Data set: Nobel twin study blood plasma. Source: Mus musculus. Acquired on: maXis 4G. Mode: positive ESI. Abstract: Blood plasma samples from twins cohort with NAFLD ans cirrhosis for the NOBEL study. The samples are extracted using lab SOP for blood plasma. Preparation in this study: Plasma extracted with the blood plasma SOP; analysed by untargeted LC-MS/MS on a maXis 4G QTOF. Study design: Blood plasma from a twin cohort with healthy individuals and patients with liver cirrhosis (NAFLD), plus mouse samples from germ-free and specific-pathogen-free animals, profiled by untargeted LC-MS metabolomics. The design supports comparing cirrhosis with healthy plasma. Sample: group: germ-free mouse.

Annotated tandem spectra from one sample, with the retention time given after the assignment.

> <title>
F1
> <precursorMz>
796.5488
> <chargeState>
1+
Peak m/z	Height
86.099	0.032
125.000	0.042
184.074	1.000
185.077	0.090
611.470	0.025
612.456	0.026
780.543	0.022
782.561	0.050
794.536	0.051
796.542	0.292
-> Likely formula C44H78NO9P ([M+H]+, ion C44H79NO9P+). Likely class: Glycerophospholipids. RT = 715 s.
Fragment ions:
184.074 = C5H15NO4P+
125.000 = C2H6O4P+

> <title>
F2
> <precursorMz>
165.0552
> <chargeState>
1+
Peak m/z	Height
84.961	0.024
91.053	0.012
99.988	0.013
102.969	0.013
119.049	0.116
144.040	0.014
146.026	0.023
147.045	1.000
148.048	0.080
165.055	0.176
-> The ion is C9H9O3+. Likely class: Cinnamic acids and derivatives. RT = 237 s.
Fragment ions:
165.055 = precursor
147.045 = C9H7O2+ (H2O lost)
119.049 = C8H7O+ (CH2O2 lost)

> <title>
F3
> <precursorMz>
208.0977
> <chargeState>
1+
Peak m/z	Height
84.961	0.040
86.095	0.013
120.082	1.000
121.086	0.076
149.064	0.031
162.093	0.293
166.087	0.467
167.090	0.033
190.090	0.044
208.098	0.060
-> [M+H]+, C11H13NO3, C(C)(=O)NC(Cc1ccccc1)C(=O)O, N-acetylphenylalanine [level 2]. (Carboxylic acids and derivatives). RT = 243 s.
Fragment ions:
208.098 = precursor
166.087 = C9H12NO2+ (C2H2O lost)
120.082 = C8H10N+ phenylalanine immonium

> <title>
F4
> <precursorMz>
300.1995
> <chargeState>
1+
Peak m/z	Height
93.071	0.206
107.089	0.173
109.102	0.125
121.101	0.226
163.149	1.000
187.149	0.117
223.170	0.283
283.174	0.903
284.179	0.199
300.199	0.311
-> Tentative composition C16H30NO2S+. RT = 396 s.
Fragment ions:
300.199 = precursor
283.174 = C16H27O2S+ (NH3 lost)
223.170 = C14H23O2+ (C2H7NS lost)
187.149 = C14H19+
163.149 = C12H19+
121.101 = C9H13+
109.102 = C8H13+
93.071 = C7H9+

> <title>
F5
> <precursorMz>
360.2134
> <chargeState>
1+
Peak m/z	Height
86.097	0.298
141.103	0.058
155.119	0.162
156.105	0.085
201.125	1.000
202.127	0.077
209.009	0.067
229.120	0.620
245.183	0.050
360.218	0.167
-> Likely formula C16H29N3O6 ([M+H]+, ion C16H30N3O6+). RT = 243 s.
Fragment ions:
360.218 = precursor
229.120 = C10H17N2O4+
201.125 = C9H17N2O3+
155.119 = C8H15N2O+
141.103 = C7H13N2O+
86.097 = C5H12N+

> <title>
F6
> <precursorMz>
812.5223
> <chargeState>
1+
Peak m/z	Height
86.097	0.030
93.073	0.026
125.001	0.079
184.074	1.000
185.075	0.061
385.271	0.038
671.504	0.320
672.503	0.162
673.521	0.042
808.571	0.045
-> The ion is C47H75NO8P+. Likely class: Glycerophospholipids. RT = 741 s.
Fragment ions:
673.521 = C45H69O4+
672.503 = C44H66NO4+
184.074 = C5H15NO4P+
125.001 = C2H6O4P+

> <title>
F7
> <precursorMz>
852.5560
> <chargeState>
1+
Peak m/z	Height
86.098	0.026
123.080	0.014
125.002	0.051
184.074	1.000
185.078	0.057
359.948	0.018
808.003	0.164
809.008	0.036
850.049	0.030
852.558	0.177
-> Lipid: PC 42:11 (C50H78NO8P, [M+H]+). RT = 730 s.
Fragment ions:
852.558 = precursor
184.074 = C5H15NO4P+

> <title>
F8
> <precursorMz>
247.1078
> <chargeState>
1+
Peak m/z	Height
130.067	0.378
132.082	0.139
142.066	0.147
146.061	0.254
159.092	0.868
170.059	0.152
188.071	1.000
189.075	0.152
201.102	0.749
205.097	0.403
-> The ion is C13H15N2O3+. Another ion of the same compound would help confirm this. RT = 255 s.
Fragment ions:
188.071 = C11H10NO2+ (C2H5NO lost)
159.092 = C10H11N2+ (C3H4O3 lost)
146.061 = C9H8NO+
142.066 = C10H8N+
132.082 = C9H10N+
130.067 = C9H8N+

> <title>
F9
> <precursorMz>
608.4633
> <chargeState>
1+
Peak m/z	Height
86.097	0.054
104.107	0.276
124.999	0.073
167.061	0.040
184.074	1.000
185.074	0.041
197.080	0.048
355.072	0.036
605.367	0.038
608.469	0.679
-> LPC 24:0, C32H66NO7P, [M+H]+; lysophosphatidylcholine by its class-specific fragments. RT = 719 s.
Fragment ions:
608.469 = precursor
184.074 = C5H15NO4P+
104.107 = C5H14NO+
86.097 = C5H12N+

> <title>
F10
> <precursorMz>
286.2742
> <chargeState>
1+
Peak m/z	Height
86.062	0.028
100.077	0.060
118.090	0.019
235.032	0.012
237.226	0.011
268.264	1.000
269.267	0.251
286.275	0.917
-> Likely formula C17H35NO2 ([M+H]+, ion C17H36NO2+). RT = 440 s.
Fragment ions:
286.275 = precursor
268.264 = C17H34NO+ (H2O lost)
100.077 = C5H10NO+

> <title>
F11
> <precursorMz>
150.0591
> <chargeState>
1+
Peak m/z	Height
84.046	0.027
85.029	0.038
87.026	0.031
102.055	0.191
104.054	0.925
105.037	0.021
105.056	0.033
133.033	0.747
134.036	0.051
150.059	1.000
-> Methionine, CSCCC(N)C(=O)O; C5H11NO2S, [M+H]+. No standard was run. Likely class: Carboxylic acids and derivatives. RT = 25 s.
Possible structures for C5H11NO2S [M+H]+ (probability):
Methionine, CSCCC(N)C(=O)O, p=0.91
not listed, p=0.09
Fragment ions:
150.059 = precursor
133.033 = C5H9O2S+ (NH3 lost)
104.054 = C4H10NS+ (CH2O2 lost)
102.055 = C4H8NO2+ (CH4S lost)
85.029 = C4H5O2+ (CH7NS lost)

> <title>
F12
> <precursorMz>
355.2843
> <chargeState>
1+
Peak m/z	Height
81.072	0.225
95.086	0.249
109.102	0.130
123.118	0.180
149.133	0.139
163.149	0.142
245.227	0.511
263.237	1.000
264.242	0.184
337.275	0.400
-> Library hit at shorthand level: MG 18:2 | C21H38O4 | [M+H]+. (monoacylglycerol). RT = 589 s.
Fragment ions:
337.275 = C21H37O3+ (H2O lost)
245.227 = C18H29+
163.149 = C12H19+
149.133 = C11H17+
123.118 = C9H15+
109.102 = C8H13+
95.086 = C7H11+

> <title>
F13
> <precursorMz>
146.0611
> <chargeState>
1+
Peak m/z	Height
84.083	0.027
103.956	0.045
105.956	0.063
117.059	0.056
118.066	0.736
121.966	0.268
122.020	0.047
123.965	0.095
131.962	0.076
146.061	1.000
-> The ion is C9H8NO+. RT = 258 s.
Fragment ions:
146.061 = precursor
118.066 = C8H8N+ (CO lost)

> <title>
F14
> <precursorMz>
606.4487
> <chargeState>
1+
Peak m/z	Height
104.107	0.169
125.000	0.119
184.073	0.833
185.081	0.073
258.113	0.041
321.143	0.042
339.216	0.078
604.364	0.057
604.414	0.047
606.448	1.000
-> lysophosphatidylcholine; LPC 24:1; C32H64NO7P; [M+H]+. RT = 664 s.
Fragment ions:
606.448 = precursor
185.081 = C9H13O4+
125.000 = C2H6O4P+
104.107 = C5H14NO+

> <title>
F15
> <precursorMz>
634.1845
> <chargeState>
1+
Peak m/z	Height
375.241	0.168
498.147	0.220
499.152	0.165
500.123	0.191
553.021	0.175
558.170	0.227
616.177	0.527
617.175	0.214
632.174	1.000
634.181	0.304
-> Formula only (level 4): C29H34BrF2N5O4, [M+H]+. RT = 439 s.
Fragment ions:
634.181 = precursor
616.177 = C29H33BrF2N5O3+ (H2O lost)

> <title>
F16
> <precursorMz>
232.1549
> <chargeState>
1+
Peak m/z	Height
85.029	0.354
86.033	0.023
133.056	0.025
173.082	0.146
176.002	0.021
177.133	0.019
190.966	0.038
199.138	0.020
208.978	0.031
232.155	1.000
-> The ion is C11H22NO4+. RT = 127 s.
Fragment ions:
232.155 = precursor
173.082 = C8H13O4+ (C3H9N lost)
85.029 = C4H5O2+

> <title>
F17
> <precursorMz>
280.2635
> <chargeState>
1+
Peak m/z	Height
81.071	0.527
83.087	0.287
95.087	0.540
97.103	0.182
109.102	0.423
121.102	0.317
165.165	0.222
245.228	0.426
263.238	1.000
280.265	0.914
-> The ion is C18H34NO+. RT = 597 s.
Fragment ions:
280.265 = precursor
263.238 = C18H31O+ (NH3 lost)
245.228 = C18H29+ (H2O + NH3 lost)
165.165 = C12H21+
121.102 = C9H13+
109.102 = C8H13+
97.103 = C7H13+
95.087 = C7H11+
83.087 = C6H11+
81.071 = C6H9+

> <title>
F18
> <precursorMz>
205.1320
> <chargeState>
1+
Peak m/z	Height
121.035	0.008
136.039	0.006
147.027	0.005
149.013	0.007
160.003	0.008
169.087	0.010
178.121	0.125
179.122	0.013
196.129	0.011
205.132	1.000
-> The ion is C10H18N2NaO+. RT = 287 s.
Fragment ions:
205.132 = precursor
178.121 = C9H17NNaO+ (HCN lost)

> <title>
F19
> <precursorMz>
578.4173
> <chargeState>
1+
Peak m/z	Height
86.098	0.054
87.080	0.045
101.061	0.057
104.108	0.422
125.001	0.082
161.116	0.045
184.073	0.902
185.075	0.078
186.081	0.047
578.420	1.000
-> lysophosphatidylcholine; LPC 22:1; C30H60NO7P; [M+H]+. The chain is known only by its carbons and double bonds. RT = 610 s.
Fragment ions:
578.420 = precursor
184.073 = C9H12O4+•
125.001 = C2H6O4P+
104.108 = C5H14NO+
101.061 = C5H9O2+
87.080 = C5H11O+
86.098 = C5H12N+

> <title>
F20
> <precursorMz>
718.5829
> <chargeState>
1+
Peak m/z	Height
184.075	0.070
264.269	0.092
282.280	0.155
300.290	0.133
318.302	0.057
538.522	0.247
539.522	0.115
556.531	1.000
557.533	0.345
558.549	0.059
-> Lipid HexCer 34:0;O3 (C40H79NO9, [M+H]+); chains and positions are not fixed. RT = 740 s.
Fragment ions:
558.549 = C34H72NO4+
556.531 = C34H70NO4+
538.522 = C34H68NO3+
318.302 = C18H40NO3+
300.290 = C18H38NO2+
282.280 = C18H36NO+
264.269 = C18H34N+

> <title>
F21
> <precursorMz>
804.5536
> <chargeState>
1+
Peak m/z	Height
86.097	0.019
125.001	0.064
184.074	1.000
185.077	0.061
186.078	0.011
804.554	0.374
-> phosphatidylcholine; PC 38:7; C46H78NO8P; [M+H]+. RT = 756 s.
Fragment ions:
804.554 = precursor
184.074 = C5H15NO4P+
125.001 = C2H6O4P+

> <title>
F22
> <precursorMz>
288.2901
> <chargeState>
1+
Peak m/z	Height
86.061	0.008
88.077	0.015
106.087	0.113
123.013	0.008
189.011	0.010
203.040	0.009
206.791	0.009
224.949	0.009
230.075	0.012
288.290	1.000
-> The ion is C17H38NO2+. RT = 420 s.
Possible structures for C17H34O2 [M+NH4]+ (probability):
Methyl hexadecanoate, CCCCCCCCCCCCCCCC(=O)OC, p=0.26
FA 17:0, CCCCCCCCCCCCCCCCC(=O)O, p=0.16
not listed, p=0.58
Fragment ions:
288.290 = precursor
106.087 = C4H12NO2+
88.077 = C4H10NO+
86.061 = C4H8NO+

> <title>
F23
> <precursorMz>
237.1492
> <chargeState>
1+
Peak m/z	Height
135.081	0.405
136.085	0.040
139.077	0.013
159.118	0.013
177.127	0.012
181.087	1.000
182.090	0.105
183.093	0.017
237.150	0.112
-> The ion is C14H21O3+. RT = 380 s.
Fragment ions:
237.150 = precursor
181.087 = C10H13O3+ (C4H8 lost)
135.081 = C9H11O+

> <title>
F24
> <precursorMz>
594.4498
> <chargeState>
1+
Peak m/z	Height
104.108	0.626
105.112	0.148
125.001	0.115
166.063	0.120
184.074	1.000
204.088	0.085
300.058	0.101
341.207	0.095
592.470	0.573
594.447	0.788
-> lysophosphatidylcholine; LPC 23:0; C31H64NO7P; [M+H]+. RT = 690 s.
Fragment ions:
594.447 = precursor
184.074 = C5H15NO4P+
166.063 = C5H13NO3P+
125.001 = C2H6O4P+
104.108 = C5H14NO+

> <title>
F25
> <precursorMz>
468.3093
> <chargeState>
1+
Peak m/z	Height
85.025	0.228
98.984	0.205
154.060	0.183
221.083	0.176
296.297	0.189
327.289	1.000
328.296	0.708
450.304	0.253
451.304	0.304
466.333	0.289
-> [M+H]+ of LPE 17:0, C22H46NO7P (rule-based lipid annotation). RT = 523 s.
Fragment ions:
296.297 = C19H38NO+
221.083 = C12H13O4+

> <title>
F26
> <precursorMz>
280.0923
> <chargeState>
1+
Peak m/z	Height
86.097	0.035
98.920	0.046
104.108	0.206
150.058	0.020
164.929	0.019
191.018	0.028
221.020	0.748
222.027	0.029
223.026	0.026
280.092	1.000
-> Glycero-3-phosphocholine, C[N+](C)(C)CCOP(=O)([O-])OCC(O)CO; C8H20NO6P, [M+Na]+. No standard was run. Likely class: Glycerophospholipids. RT = 18 s.
Possible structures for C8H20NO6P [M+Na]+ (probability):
Glycero-3-phosphocholine, C[N+](C)(C)CCOP(=O)([O-])OCC(O)CO, p=0.93
not listed, p=0.07
Fragment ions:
280.092 = precursor
221.020 = C5H11NaO6P+ (C3H9N lost)
104.108 = C5H14NO+ choline
86.097 = C5H12N+

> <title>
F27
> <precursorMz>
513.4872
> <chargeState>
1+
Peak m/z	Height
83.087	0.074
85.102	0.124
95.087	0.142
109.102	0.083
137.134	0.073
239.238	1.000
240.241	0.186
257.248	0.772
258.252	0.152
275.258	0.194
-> The ion is C32H65O4+. Likely class: Fatty Acyls. RT = 649 s.
Fragment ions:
257.248 = C16H33O2+
239.238 = C16H31O+
137.134 = C10H17+
109.102 = C8H13+
95.087 = C7H11+
85.102 = C6H13+
83.087 = C6H11+

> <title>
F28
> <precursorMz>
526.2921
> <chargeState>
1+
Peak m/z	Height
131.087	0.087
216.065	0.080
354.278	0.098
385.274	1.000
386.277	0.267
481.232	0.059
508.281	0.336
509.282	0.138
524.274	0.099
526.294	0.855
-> Fragments are those of a lysophosphatidylethanolamine. Mass fits LPE 22:6, C27H44NO7P, as [M+H]+. RT = 487 s.
Fragment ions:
526.294 = precursor
216.065 = C5H15NO6P+
131.087 = C10H11+

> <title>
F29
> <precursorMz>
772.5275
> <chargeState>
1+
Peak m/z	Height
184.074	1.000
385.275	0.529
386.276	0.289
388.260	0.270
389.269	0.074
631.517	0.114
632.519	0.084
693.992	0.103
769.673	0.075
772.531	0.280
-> The ion is C45H75NO7P+. Likely class: Glycerophospholipids. RT = 770 s.
Fragment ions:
772.531 = precursor
632.519 = C39H71NO3P+
184.074 = C5H15NO4P+

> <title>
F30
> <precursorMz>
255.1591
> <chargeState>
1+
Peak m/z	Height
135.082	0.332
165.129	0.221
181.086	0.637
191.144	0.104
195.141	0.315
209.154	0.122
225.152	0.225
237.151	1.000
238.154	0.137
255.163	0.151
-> The ion is C14H23O4+. RT = 381 s.
Fragment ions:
255.163 = precursor
237.151 = C14H21O3+ (H2O lost)
209.154 = C13H21O2+ (CH2O2 lost)
191.144 = C13H19O+ (CH2O2 + H2O lost)
135.082 = C9H11O+

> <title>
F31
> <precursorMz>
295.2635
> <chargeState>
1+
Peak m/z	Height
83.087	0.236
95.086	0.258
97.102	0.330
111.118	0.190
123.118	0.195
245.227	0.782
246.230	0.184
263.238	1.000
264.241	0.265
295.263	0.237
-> The ion is C19H35O2+. Likely class: Fatty Acyls. RT = 701 s.
Fragment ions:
295.263 = precursor
263.238 = C18H31O+ (CH4O lost)
245.227 = C18H29+ (CH6O2 lost)
123.118 = C9H15+
111.118 = C8H15+
97.102 = C7H13+
95.086 = C7H11+
83.087 = C6H11+
